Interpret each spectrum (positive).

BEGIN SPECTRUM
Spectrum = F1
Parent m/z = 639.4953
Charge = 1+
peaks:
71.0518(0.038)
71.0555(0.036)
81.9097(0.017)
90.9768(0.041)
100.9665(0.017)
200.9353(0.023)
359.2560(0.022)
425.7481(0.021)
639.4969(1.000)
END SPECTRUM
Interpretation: Unassigned. Eluted at 741 s. Collision energy 60.

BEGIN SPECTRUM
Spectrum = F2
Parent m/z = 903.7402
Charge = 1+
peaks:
67.0543(0.896) C5H7+
69.0699(0.307) C5H9+
79.0543(0.350) C6H7+
81.0699(0.799) C6H9+
83.0855(0.155) C6H11+
91.0542(0.211) C7H7+
93.0700(0.230) C7H9+
95.0856(0.535) C7H11+
107.0857(0.106) C8H11+
109.1013(0.188) C8H13+
121.1012(0.153) C9H13+
123.1169(0.130) C9H15+
263.2363(0.108) C18H31O+
599.5057(0.257) C39H67O4+
601.5190(0.507) C39H69O4+
621.4871(0.278)
623.5013(0.475) C39H68NaO4+
903.7418(1.000) C57H100NaO6+ (precursor)
END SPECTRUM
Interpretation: Likely formula C57H100O6 ([M+Na]+, ion C57H100NaO6+). Class: Glycerolipids. Estimated probability 0.90. Eluted at 748 s. Collision energy 60.

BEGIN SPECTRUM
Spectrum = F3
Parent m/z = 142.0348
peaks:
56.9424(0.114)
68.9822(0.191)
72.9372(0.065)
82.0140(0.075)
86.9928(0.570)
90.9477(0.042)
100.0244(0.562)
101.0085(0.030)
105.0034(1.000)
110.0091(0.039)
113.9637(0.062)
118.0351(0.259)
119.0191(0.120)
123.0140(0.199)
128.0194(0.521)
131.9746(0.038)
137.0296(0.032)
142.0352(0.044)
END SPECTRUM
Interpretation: No confident match or formula. Eluted at 773 s. Collision energy 60.

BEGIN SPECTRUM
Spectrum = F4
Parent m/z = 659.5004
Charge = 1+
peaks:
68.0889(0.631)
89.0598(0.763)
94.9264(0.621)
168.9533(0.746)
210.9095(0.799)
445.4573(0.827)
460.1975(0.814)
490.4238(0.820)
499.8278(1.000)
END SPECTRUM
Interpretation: Unknown. Eluted at 788 s. Collision energy 60.

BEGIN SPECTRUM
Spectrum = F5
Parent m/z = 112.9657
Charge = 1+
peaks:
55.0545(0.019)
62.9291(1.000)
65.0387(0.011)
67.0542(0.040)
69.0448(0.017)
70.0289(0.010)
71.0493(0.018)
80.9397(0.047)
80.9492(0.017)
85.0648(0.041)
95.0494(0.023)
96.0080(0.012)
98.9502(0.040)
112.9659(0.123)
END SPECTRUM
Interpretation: No annotation. Eluted at 797 s. Collision energy 60.

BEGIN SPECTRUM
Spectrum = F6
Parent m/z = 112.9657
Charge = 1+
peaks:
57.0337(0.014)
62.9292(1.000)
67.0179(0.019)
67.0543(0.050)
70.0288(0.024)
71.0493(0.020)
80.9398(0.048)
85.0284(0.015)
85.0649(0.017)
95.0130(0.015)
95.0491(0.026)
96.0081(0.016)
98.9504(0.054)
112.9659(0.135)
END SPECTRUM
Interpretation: No confident match or formula. Eluted at 806 s. Collision energy 60.

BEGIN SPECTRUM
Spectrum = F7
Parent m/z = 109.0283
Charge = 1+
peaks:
51.0232(0.023)
53.0388(0.388) C4H5+ (C2O2 lost)
55.0180(0.056) C3H3O+ (C3H2O lost)
55.0545(0.040)
62.0421(0.020)
62.9291(0.034)
66.9415(0.026)
67.0543(0.342)
72.9372(0.418)
74.9843(0.023)
79.0543(0.093)
81.0336(1.000) C5H5O+ (CO lost)
81.0699(0.170)
90.9477(0.391)
109.0285(0.323) C6H5O2+ (precursor)
END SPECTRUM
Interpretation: Ion formula C6H5O2+; adduct and structure open. Estimated probability 1.00. Eluted at 831 s. Collision energy 60.
Ranked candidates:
  9% 5-Hydroxymethyl-2-furancarboxaldehyde, O=Cc1ccc(CO)o1 as [M+H-H2O]+
  4% pyrylium-3-carbaldehyde, O=Cc1ccc[o+]c1 as [M]+
  4% 1,4-benzoquinone, O=C1C=CC(=O)C=C1 as [M+H]+
  4% 4-oxohexa-2,5-dienoic acid, C=CC(=O)C=CC(=O)O as [M+H-H2O]+
  79% other

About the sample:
Sample origin: Cormus domestica
Instrument: Thermo Q Exactive Orbitrap
Extract: ethanol:water 4:1
Time: T1 (harvest ripening stage 1)
Method: positive mode, data-dependent top5 MS2
Material: fruit
Sample: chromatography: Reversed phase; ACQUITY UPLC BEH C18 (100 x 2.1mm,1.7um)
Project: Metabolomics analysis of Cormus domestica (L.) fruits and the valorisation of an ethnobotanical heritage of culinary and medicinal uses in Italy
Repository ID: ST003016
